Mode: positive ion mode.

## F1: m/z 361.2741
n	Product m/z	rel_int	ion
1	79.0545	26	C6H7+
2	81.0702	55	C6H9+
3	91.0543	79	C7H7+
4	93.0701	81	C7H9+
5	95.0857	100	C7H11+
6	97.0648	17	C6H9O+
7	105.0699	26	C8H9+
8	107.0858	55	C8H11+
9	109.1012	78	C8H13+
10	117.0704	25	C9H9+
11	119.0857	65	C9H11+
12	121.1009	51	C9H13+
13	129.0183	77
14	131.0855	55	C10H11+
15	133.1014	33	C10H13+
16	135.0811	18	C9H11O+
17	137.0960	65	C9H13O+
18	143.0849	18	C11H11+
19	145.1013	63	C11H13+
20	147.1175	27	C11H15+
21	149.1327	22	C11H17+
22	157.1015	26	C12H13+
23	171.1168	34	C13H15+ (C10H22O3 lost)
24	173.1326	29	C13H17+ (C10H20O3 lost)
25	175.1124	19	C12H15O+ (C11H22O2 lost)
26	175.1482	24	C13H19+ (C10H18O3 lost)
27	177.1281	21	C12H17O+ (C11H20O2 lost)
28	185.0815	24
29	189.1633	16	C14H21+ (C9H16O3 lost)
30	191.1431	32	C13H19O+ (C10H18O2 lost)
31	199.1476	20	C15H19+ (C8H18O3 lost)
32	311.2372	23	C22H31O+ (CH6O2 lost)
33	311.2711	23
34	329.2475	76	C22H33O2+ (CH4O lost)
35	343.2636	22	C23H35O2+ (H2O lost)
36	346.0581	17
Call: Ion formula C23H37O3+; adduct and structure open. Observed at 11.3 min.

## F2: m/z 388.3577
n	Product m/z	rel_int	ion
1	79.0544	3
2	103.0544	3
3	105.0700	100	C8H9+
4	370.3495	2
5	388.3574	58	C26H46NO+ (precursor)
Call: Ion formula C26H46NO+; adduct and structure open. Observed at 11.8 min.

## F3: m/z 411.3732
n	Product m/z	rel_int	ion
1	130.0653	4
2	144.0809	24	C10H10N+
3	156.0811	3
4	158.0966	4
5	170.0965	7	C12H12N+
6	184.1124	5	C13H14N+
7	382.3473	22	C27H44N+ (CH3N lost)
8	394.3471	100	C28H44N+ (NH3 lost)
Call: Likely formula C28H46N2 ([M+H]+, ion C28H47N2+). Likely class: Indoles and derivatives. Observed at 12.4 min.
Chance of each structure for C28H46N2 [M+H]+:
  1-heptadecyl-2,3,4,9-tetrahydro-1H-pyrido[3,4-b]indole, CCCCCCCCCCCCCCCCCC1NCCc2c1[nH]c1ccccc21, p=0.45
  CCCCCCCCCCCCCCCCC1(C)NCCc2c1[nH]c1ccccc21 (in silico), p=0.03
  none of these, p=0.52

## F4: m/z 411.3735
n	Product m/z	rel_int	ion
1	130.0653	4	C9H8N+
2	144.0809	29	C10H10N+
3	156.0810	3
4	158.0966	4
5	169.0887	3
6	170.0965	9	C12H12N+
7	184.1122	7	C13H14N+
8	382.3472	24	C27H44N+ (CH3N lost)
9	394.3473	100	C28H44N+ (NH3 lost)
Call: Likely formula C28H46N2 ([M+H]+, ion C28H47N2+). Likely class: Indoles and derivatives. Observed at 12.1 min.
Chance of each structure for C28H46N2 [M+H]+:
  1-heptadecyl-2,3,4,9-tetrahydro-1H-pyrido[3,4-b]indole, CCCCCCCCCCCCCCCCCC1NCCc2c1[nH]c1ccccc21, p=0.45
  CCCCCCCCCCCCCCCCC1(C)NCCc2c1[nH]c1ccccc21 (in silico), p=0.03
  none of these, p=0.52

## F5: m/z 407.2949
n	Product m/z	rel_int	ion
1	81.0702	4	C6H9+
2	83.0857	4	C6H11+
3	85.0647	1	C5H9O+
4	93.0701	2	C7H9+
5	95.0856	6	C7H11+
6	97.0646	1	C6H9O+
7	97.1013	1	C7H13+
8	107.0859	2	C8H11+
9	109.1011	6	C8H13+
10	121.1014	1	C9H13+
11	123.1170	2	C9H15+
12	171.0804	3	C12H11O+
13	173.0962	18	C12H13O+
14	187.1115	1	C13H15O+
15	197.0966	3	C14H13O+
16	199.1126	6	C14H15O+
17	210.1042	2
18	211.1117	1	C15H15O+ (C13H24O lost)
19	213.1283	1	C15H17O+ (C13H22O lost)
20	214.1089	1
21	215.1067	10	C14H15O2+ (C14H24 lost)
22	223.1126	1	C16H15O+ (C12H24O lost)
23	225.1278	9	C16H17O+ (C12H22O lost)
24	226.0997	1
25	237.1265	1	C17H17O+ (C11H22O lost)
26	239.2761	1
27	241.1216	1	C16H17O2+ (C12H22 lost)
28	265.1586	1	C19H21O+ (C9H18O lost)
29	267.1362	1
30	283.1682	1	C19H23O2+ (C9H16 lost)
31	284.2671	2
32	293.1546	1	C20H21O2+ (C8H18 lost)
33	388.9868	1
34	389.2828	1	C28H37O+ (H2O lost)
35	407.2946	100	C28H39O2+ (precursor)
Call: Best ion formula, uncertain: C28H39O2+. Observed at 11.5 min.

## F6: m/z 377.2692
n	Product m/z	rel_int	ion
1	79.0544	3
2	81.0699	3
3	83.0856	2
4	85.0650	17	C5H9O+
5	93.0699	3
6	95.0857	3
7	97.1013	7	C7H13+
8	107.0855	6	C8H11+
9	109.0650	5	C7H9O+
10	119.0854	2
11	123.0802	3
12	125.0963	11	C8H13O+
13	133.1010	2
14	135.0807	5	C9H11O+
15	149.0600	2
16	151.0754	5	C9H11O2+
17	153.0909	2
18	159.1168	2
19	177.1276	2
20	179.1433	2
21	193.1225	6	C12H17O2+ (C11H20O2 lost)
22	203.1277	8	C10H19O4+ (C13H18 lost)
23	219.1383	22	C14H19O2+ (C9H18O2 lost)
24	247.1694	2
25	261.1850	100	C17H25O2+ (C6H12O2 lost)
26	275.2003	18	C18H27O2+ (C5H10O2 lost)
27	289.2156	5	C19H29O2+ (C4H8O2 lost)
28	317.2477	2
29	345.2408	17
30	359.2574	2
31	359.2977	3
32	377.2679	19	C23H37O4+ (precursor)
Call: Best ion formula, uncertain: C23H37O4+. Observed at 11.2 min.

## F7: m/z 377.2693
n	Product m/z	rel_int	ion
1	79.0545	4	C6H7+
2	81.0699	5	C6H9+
3	83.0856	3
4	85.0650	16	C5H9O+
5	93.0699	6	C7H9+
6	95.0855	5	C7H11+
7	97.0648	7	C6H9O+
8	107.0856	6	C8H11+
9	109.1013	3
10	119.0855	3
11	121.1012	4
12	133.1008	3
13	135.0806	2
14	135.1169	19	C10H15+
15	145.1013	3
16	147.1171	2
17	149.0602	2
18	153.1275	11	C10H17O+
19	163.1122	5	C11H15O+
20	165.1273	3
21	177.1270	4	C12H17O+
22	181.1218	2
23	185.1531	2
24	191.1069	33	C12H15O2+ (C11H22O2 lost)
25	203.1440	6	C14H19O+ (C9H18O3 lost)
26	231.1592	16	C12H23O4+ (C11H14 lost)
27	261.1849	100	C17H25O2+ (C6H12O2 lost)
28	293.2116	2
29	317.2487	5	C21H33O2+ (C2H4O2 lost)
30	345.2431	36	C22H33O3+ (CH4O lost)
31	359.2584	3
32	377.2664	16	C23H37O4+ (precursor)
Call: Ion formula C23H37O4+; adduct and structure open. Observed at 11.4 min.

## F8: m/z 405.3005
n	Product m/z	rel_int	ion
1	79.0547	11	C6H7+
2	81.0700	28	C6H9+
3	83.0858	11	C6H11+
4	85.0648	14	C5H9O+
5	91.0543	12	C7H7+
6	93.0697	11	C7H9+
7	94.9673	5
8	95.0854	28	C7H11+
9	97.0650	13	C6H9O+
10	105.0701	25	C8H9+
11	107.0853	6	C8H11+
12	109.0650	12	C7H9O+
13	109.1015	6	C8H13+
14	111.0441	32	C6H7O2+
15	111.0803	24	C7H11O+
16	119.0854	10	C9H11+
17	123.0801	9	C8H11O+
18	123.1162	8	C9H15+
19	129.0699	10	C10H9+
20	133.1013	8	C10H13+
21	147.1172	49	C11H15+
22	151.0763	7	C9H11O2+
23	161.1321	67	C12H17+
24	163.1123	8	C11H15O+
25	171.1164	48	C13H15+
26	179.1434	14	C12H19O+
27	189.1275	100	C13H17O+
28	193.1223	90	C12H17O2+
29	207.1384	99	C13H19O2+ (C12H22O2 lost)
30	239.1643	12	C14H23O3+ (C11H18O lost)
31	289.2162	46	C19H29O2+ (C6H12O2 lost)
32	373.2734	81	C24H37O3+ (CH4O lost)
33	405.2947	39
Call: Ion formula C25H41O4+; adduct and structure open. Observed at 11.7 min.

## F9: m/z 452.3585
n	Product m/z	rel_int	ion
1	81.0701	6	C6H9+
2	83.0857	5	C6H11+
3	85.1013	12	C6H13+
4	89.0598	23	C4H9O2+
5	93.0699	5	C7H9+
6	95.0857	6	C7H11+
7	97.1012	2
8	101.0601	2
9	103.0756	7	C5H11O2+
10	105.0699	4
11	107.0857	4	C8H11+
12	109.1012	5	C8H13+
13	117.0547	100	C5H9O3+
14	119.0860	4	C9H11+
15	121.1009	4
16	133.0857	8	C6H13O3+
17	133.1015	3
18	145.1017	4
19	147.1171	4
20	149.0237	2
21	161.0814	11	C7H13O4+
22	175.1487	2
23	199.1123	4
24	267.1437	11	C11H23O7+ (C12H27N lost)
25	333.2430	2
26	407.2944	9
27	447.3472	4
Call: Likely formula C23H46O7 ([M+NH4]+, ion C23H50NO7+). Observed at 11.1 min.

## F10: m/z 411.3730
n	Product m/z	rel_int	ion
1	130.0651	4
2	144.0809	26	C10H10N+
3	156.0811	3
4	158.0964	4
5	169.0891	2
6	170.0966	9	C12H12N+
7	184.1123	6	C13H14N+
8	382.3474	23	C27H44N+ (CH3N lost)
9	394.3473	100	C28H44N+ (NH3 lost)
Call: Likely formula C28H46N2 ([M+H]+, ion C28H47N2+). Likely class: Indoles and derivatives. Observed at 11.9 min.
Chance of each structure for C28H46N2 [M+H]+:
  1-heptadecyl-2,3,4,9-tetrahydro-1H-pyrido[3,4-b]indole, CCCCCCCCCCCCCCCCCC1NCCc2c1[nH]c1ccccc21, p=0.45
  CCCCCCCCCCCCCCCCC1(C)NCCc2c1[nH]c1ccccc21 (in silico), p=0.03
  none of these, p=0.52

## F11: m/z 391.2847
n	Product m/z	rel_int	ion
1	81.0700	7	C6H9+
2	83.0858	5	C6H11+
3	85.0650	15	C5H9O+
4	93.0700	6	C7H9+
5	95.0855	6	C7H11+
6	97.0649	4	C6H9O+
7	107.0857	4
8	109.0649	3
9	109.1012	3
10	111.0806	3
11	119.0857	2
12	121.1013	3
13	135.0808	3
14	135.1169	3
15	149.1327	16	C11H17+
16	159.1173	4
17	165.1276	3
18	167.1432	8	C11H19O+
19	177.1278	11	C12H17O+
20	179.1434	3
21	191.1067	26	C12H15O2+
22	203.1437	9	C14H19O+ (C10H20O3 lost)
23	245.1749	11	C13H25O4+ (C11H14 lost)
24	275.2005	100	C18H27O2+ (C6H12O2 lost)
25	331.2616	4
26	359.2583	28	C23H35O3+ (CH4O lost)
27	373.2737	2
28	391.2827	13	C24H39O4+ (precursor)
Call: Best ion formula, uncertain: C24H39O4+. Observed at 11.6 min.

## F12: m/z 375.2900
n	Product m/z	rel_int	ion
1	79.0534	4
2	81.0690	9	C6H9+
3	91.0532	4
4	93.0688	9
5	95.0844	11
6	97.0637	4
7	105.0688	5
8	107.0844	8
9	109.1013	4	C8H13+
10	119.0856	7	C9H11+
11	121.1013	9	C9H13+
12	123.0805	7	C8H11O+
13	131.0856	4
14	133.1013	8	C10H13+
15	135.0805	5	C9H11O+
16	135.1169	5	C10H15+
17	137.0963	4
18	137.1325	6	C10H17+
19	145.1013	5	C11H13+
20	147.1169	11	C11H15+
21	149.0962	6	C10H13O+
22	149.1326	3
23	159.1170	12	C12H15+
24	161.1327	6	C12H17+
25	163.1483	7	C12H19+
26	165.1276	15	C11H17O+
27	167.1431	3
28	173.1326	4	C13H17+
29	177.1276	5	C12H17O+ (C12H22O2 lost)
30	179.1432	7	C12H19O+ (C12H20O2 lost)
31	191.1432	13	C13H19O+ (C11H20O2 lost)
32	241.1951	3
33	259.2056	4	C18H27O+ (C6H12O2 lost)
34	325.2527	14	C23H33O+ (CH6O2 lost)
35	343.2636	100	C23H35O2+ (CH4O lost)
36	375.2908	12	C24H39O3+ (precursor)
Call: Ion formula C24H39O3+; adduct and structure open. Observed at 11.3 min.

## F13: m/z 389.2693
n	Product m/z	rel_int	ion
1	79.0545	19	C6H7+
2	81.0701	23	C6H9+
3	83.0856	11	C6H11+
4	85.0648	12	C5H9O+
5	91.0543	11	C7H7+
6	93.0700	11	C7H9+
7	95.0857	24	C7H11+
8	97.0648	25	C6H9O+
9	105.0701	31	C8H9+
10	107.0858	11	C8H11+
11	109.0649	32	C7H9O+
12	111.0439	10	C6H7O2+
13	119.0857	21	C9H11+
14	121.1010	18	C9H13+
15	123.0805	36	C8H11O+
16	133.1016	30	C10H13+
17	135.0805	18	C9H11O+
18	137.0963	10	C9H13O+
19	145.1013	17	C11H13+
20	147.1170	26	C11H15+
21	149.0964	22	C10H13O+
22	151.1118	56	C10H15O+
23	157.1017	8	C12H13+
24	161.1325	22	C12H17+
25	163.1122	9	C11H15O+
26	165.1278	27	C11H17O+
27	171.1169	29	C13H15+
28	177.1280	11	C12H17O+
29	179.1433	100	C12H19O+
30	189.1270	22	C13H17O+
31	191.1070	29	C12H15O2+ (C12H22O2 lost)
32	193.1229	22	C12H17O2+ (C12H20O2 lost)
33	207.1378	27	C13H19O2+ (C11H18O2 lost)
34	357.2435	22	C23H33O3+ (CH4O lost)
35	371.2584	9	C24H35O3+ (H2O lost)
36	389.2671	29	C24H37O4+ (precursor)
Call: Best ion formula, uncertain: C24H37O4+. Observed at 11.3 min.

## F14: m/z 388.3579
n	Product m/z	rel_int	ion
1	105.0700	100	C8H9+
2	118.0864	3
3	370.3482	2
4	388.3577	56	C26H46NO+ (precursor)
Call: Best ion formula, uncertain: C26H46NO+. Observed at 12.0 min.

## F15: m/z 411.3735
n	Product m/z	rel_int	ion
1	130.0652	4	C9H8N+
2	144.0809	25	C10H10N+
3	156.0809	3
4	158.0966	4
5	169.0887	2
6	170.0966	7	C12H12N+
7	184.1121	5	C13H14N+
8	382.3470	24	C27H44N+ (CH3N lost)
9	394.3472	100	C28H44N+ (NH3 lost)
Call: Likely formula C28H46N2 ([M+H]+, ion C28H47N2+). Likely class: Indoles and derivatives. Observed at 12.3 min.
Chance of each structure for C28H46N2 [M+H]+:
  1-heptadecyl-2,3,4,9-tetrahydro-1H-pyrido[3,4-b]indole, CCCCCCCCCCCCCCCCCC1NCCc2c1[nH]c1ccccc21, p=0.45
  CCCCCCCCCCCCCCCCC1(C)NCCc2c1[nH]c1ccccc21 (in silico), p=0.03
  none of these, p=0.52

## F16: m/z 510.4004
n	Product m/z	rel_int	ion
1	79.0543	2
2	81.0701	7	C6H9+
3	83.0858	2
4	85.1012	9	C6H13+
5	87.0442	5	C4H7O2+
6	89.0599	29	C4H9O2+
7	93.0701	2
8	95.0856	6	C7H11+
9	103.0753	2
10	107.0854	2
11	111.1172	3
12	117.0548	100	C5H9O3+
13	121.1015	6	C9H13+
14	133.0862	15	C6H13O3+
15	133.1012	2
16	135.1170	2
17	161.0816	10	C7H13O4+
18	177.1124	7	C8H17O4+
19	283.1755	2
20	311.1696	9	C13H27O8+ (C13H29N lost)
21	422.2676	2
22	447.3479	2
23	510.4005	8	C26H56NO8+ (precursor)
Call: Likely formula C26H52O8 ([M+NH4]+, ion C26H56NO8+). Likely class: Carboxylic acids and derivatives. Observed at 11.3 min.
Chance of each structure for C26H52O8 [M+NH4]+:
  CCCCCCCCCCCCCOCCOCCOCCOCCOCCOCC(=O)OC, p=0.52
  none of these, p=0.48

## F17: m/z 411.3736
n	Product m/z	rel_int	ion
1	130.0653	4
2	144.0809	25	C10H10N+
3	156.0811	3
4	158.0965	4
5	169.0885	2
6	170.0965	7	C12H12N+
7	184.1121	5	C13H14N+
8	382.3472	23	C27H44N+ (CH3N lost)
9	394.3472	100	C28H44N+ (NH3 lost)
Call: Likely formula C28H46N2 ([M+H]+, ion C28H47N2+). Likely class: Indoles and derivatives. Observed at 12.0 min.
Chance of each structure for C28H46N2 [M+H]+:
  1-heptadecyl-2,3,4,9-tetrahydro-1H-pyrido[3,4-b]indole, CCCCCCCCCCCCCCCCCC1NCCc2c1[nH]c1ccccc21, p=0.45
  CCCCCCCCCCCCCCCCC1(C)NCCc2c1[nH]c1ccccc21 (in silico), p=0.03
  none of these, p=0.52

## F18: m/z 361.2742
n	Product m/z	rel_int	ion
1	79.0545	35	C6H7+
2	81.0700	55	C6H9+
3	91.0544	42	C7H7+
4	93.0700	67	C7H9+
5	95.0492	17
6	95.0856	66	C7H11+
7	105.0701	36	C8H9+
8	107.0493	34
9	107.0857	35	C8H11+
10	109.0649	21
11	109.1015	30	C8H13+
12	117.0699	23	C9H9+
13	119.0856	52	C9H11+
14	121.1011	40	C9H13+
15	129.0183	22
16	131.0854	38	C10H11+
17	133.1014	50	C10H13+
18	135.0806	33	C9H11O+
19	135.1171	22	C10H15+
20	137.0962	55	C9H13O+
21	139.1118	31	C9H15O+
22	143.0857	18	C11H11+
23	145.1017	26	C11H13+
24	147.0807	21	C10H11O+
25	147.1169	23	C11H15+
26	149.1328	17
27	157.1013	25	C12H13+
28	159.1164	17	C12H15+
29	171.1170	17	C13H15+ (C10H22O3 lost)
30	173.1328	21	C13H17+ (C10H20O3 lost)
31	175.1123	18	C12H15O+ (C11H22O2 lost)
32	177.1278	53	C12H17O+ (C11H20O2 lost)
33	179.1435	20	C12H19O+ (C11H18O2 lost)
34	191.1430	25	C13H19O+ (C10H18O2 lost)
35	311.2365	24
36	329.2477	100
Call: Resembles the [M+H]+ spectrum of Dihydrotestosterone (CC12CCC3C(CCC4CC(=O)CCC43C)C1CCC2O, m/z 291.2319); the precursor differs by +C4H6O. That gives C23H36O3 ([M+H]+). The link is tentative. Observed at 11.2 min.

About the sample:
Source given for the study: environmental samples
MS platform: Q Exactive
Preparation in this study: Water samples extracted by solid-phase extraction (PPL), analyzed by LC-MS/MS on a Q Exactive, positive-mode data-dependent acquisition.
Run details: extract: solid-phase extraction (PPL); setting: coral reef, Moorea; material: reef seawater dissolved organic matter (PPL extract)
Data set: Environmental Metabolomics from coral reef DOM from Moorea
Keywords: DOM, Coral Reef, Moorea, Diossolved Organic Matter, Environmental Metabolomics
